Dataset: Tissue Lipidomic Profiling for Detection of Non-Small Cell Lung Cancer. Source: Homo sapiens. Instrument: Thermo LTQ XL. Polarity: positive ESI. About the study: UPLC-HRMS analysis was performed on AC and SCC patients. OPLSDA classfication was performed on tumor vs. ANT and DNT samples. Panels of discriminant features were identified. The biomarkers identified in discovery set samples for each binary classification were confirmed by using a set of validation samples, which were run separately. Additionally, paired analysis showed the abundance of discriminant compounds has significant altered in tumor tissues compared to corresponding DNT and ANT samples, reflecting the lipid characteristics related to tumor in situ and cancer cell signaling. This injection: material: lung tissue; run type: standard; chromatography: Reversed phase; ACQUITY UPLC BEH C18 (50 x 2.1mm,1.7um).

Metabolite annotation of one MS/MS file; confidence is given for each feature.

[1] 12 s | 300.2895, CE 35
57.0707|18% "C4H9+"
62.0610|16%
70.0659|12% "C4H8N+"
74.0970|14% "C4H12N+"
89.0604|100%
133.0857|28%
192.9329|15%
216.9925|39%
217.0466|17%
240.2331|28%
282.2801|21% "C18H36NO+"
What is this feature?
Composition C18H38NO2+; not identified further. Confidence 0.97.

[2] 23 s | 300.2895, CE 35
75.0673|11%
89.0604|100%
133.0854|32%
174.9847|15%
209.9207|14%
216.9927|35%
240.2322|24% "C15H30NO+"
Best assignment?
Composition C18H38NO2+; not identified further. Confidence 0.97.

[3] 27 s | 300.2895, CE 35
58.0661|7%
60.0566|15%
67.0552|3%
69.0707|3%
72.0453|5% "C3H6NO+"
81.0706|4%
83.0863|4%
87.0447|3%
89.0604|100%
95.0861|6% "C7H11+"
98.0969|9% "C6H12N+"
100.0762|3%
107.0708|4%
109.1015|3%
121.1017|3%
133.0860|39%
177.1121|4%
216.9921|9%
217.0450|5%
240.2321|4% "C15H30NO+"
282.2780|3%
283.2417|3%
Identity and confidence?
Composition C18H38NO2+; not identified further. Confidence 0.96.

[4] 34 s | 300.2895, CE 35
57.0708|8% "C4H9+"
69.0708|8%
70.0661|4%
71.0865|6%
72.0452|6% "C3H6NO+"
81.0707|7% "C6H9+"
83.0863|7% "C6H11+"
86.0971|4% "C5H12N+"
89.0603|37%
95.0862|10% "C7H11+"
107.0861|5% "C8H11+"
109.1019|4% "C8H13+"
114.0727|4%
121.1014|5% "C9H13+"
132.1017|19% "C6H14NO2+"
133.0862|9%
135.1165|4% "C10H15+"
217.0455|5%
240.2322|16% "C15H30NO+"
256.2660|5%
282.2581|14%
300.2906|100% "C18H38NO2+ (precursor)"
Annotation?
Composition C18H38NO2+; not identified further. Confidence 0.98.

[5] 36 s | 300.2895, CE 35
57.0708|9% "C4H9+"
69.0706|7% "C5H9+"
70.0659|5% "C4H8N+"
71.0864|6% "C5H11+"
72.0453|4% "C3H6NO+"
81.0708|7% "C6H9+"
83.0862|6% "C6H11+"
88.0764|6% "C4H10NO+"
89.0604|24%
95.0862|9% "C7H11+"
97.1018|4% "C7H13+"
100.0763|4% "C5H10NO+"
109.1013|5% "C8H13+"
132.1020|14% "C6H14NO2+"
133.0860|9%
146.1176|4% "C7H16NO2+"
216.9925|9%
217.0455|5%
240.2321|34% "C15H30NO+"
256.2638|12% "C16H34NO+"
282.2566|12%
300.2904|100% "C18H38NO2+ (precursor)"
What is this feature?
Composition C18H38NO2+; not identified further. Confidence 0.98.

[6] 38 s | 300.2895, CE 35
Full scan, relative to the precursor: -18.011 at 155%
57.0708|13% "C4H9+"
69.0706|9% "C5H9+"
70.0660|6%
71.0864|7% "C5H11+"
81.0705|9% "C6H9+"
83.0862|7% "C6H11+"
88.0762|9%
89.0603|35%
95.0861|11% "C7H11+"
97.1017|9% "C7H13+"
109.1014|9% "C8H13+"
132.1018|10%
133.0860|12%
174.9849|7%
216.9921|12%
217.0461|11%
230.2477|8% "C14H32NO+"
240.2321|44% "C15H30NO+"
256.2632|33% "C16H34NO+"
282.2591|13%
282.2818|6%
300.2897|100% "C18H38NO2+ (precursor)"
Annotation?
Composition C18H38NO2+; not identified further. Confidence 1.00.

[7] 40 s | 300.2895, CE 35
57.0708|14% "C4H9+"
58.0661|9%
69.0708|12% "C5H9+"
71.0864|12% "C5H11+"
81.0707|11% "C6H9+"
83.0861|10% "C6H11+"
88.0762|13%
89.0603|42%
95.0861|15% "C7H11+"
97.1017|7% "C7H13+"
100.0762|8%
109.1016|8% "C8H13+"
133.0863|19%
174.9846|10%
216.9922|19%
217.0460|12%
240.2317|42% "C15H30NO+"
256.2628|24% "C16H34NO+"
258.2793|23% "C16H36NO+"
259.2828|11%
282.2832|28%
300.2897|100% "C18H38NO2+ (precursor)"
Which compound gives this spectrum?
Composition C18H38NO2+; not identified further. Confidence 1.00.

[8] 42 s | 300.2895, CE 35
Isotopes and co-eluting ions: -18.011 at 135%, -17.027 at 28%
57.0709|31%
58.0661|12%
60.0453|12% "C2H6NO+"
67.0551|12% "C5H7+"
69.0708|15% "C5H9+"
71.0863|18% "C5H11+"
81.0705|16% "C6H9+"
83.0863|10% "C6H11+"
89.0604|56%
95.0861|24% "C7H11+"
97.1015|10% "C7H13+"
100.0762|11% "C5H10NO+"
109.1016|17% "C8H13+"
133.0856|12%
216.9928|20%
217.0447|15%
240.2321|19% "C15H30NO+"
256.2621|10% "C16H34NO+"
258.2787|53% "C16H36NO+"
259.2825|24%
282.2788|45% "C18H36NO+"
300.2897|100% "C18H38NO2+ (precursor)"
Annotation?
Composition C18H38NO2+; not identified further. Confidence 0.99.

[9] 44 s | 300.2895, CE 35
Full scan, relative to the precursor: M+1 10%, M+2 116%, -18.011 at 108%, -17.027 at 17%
57.0708|38%
67.0551|14% "C5H7+"
69.0707|18% "C5H9+"
71.0864|37% "C5H11+"
81.0706|22% "C6H9+"
83.0862|14% "C6H11+"
85.1019|18% "C6H13+"
88.0763|11% "C4H10NO+"
89.0603|39%
95.0861|28% "C7H11+"
100.0761|27% "C5H10NO+"
109.1015|20% "C8H13+"
121.1014|12% "C9H13+"
133.0860|14%
216.9921|16%
217.0459|12%
240.2316|17% "C15H30NO+"
258.2794|43% "C16H36NO+"
259.2820|19%
282.2791|59% "C18H36NO+"
285.0294|12%
300.2897|100% "C18H38NO2+ (precursor)"
Which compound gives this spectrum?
Composition C18H38NO2+; not identified further. Confidence 1.00.
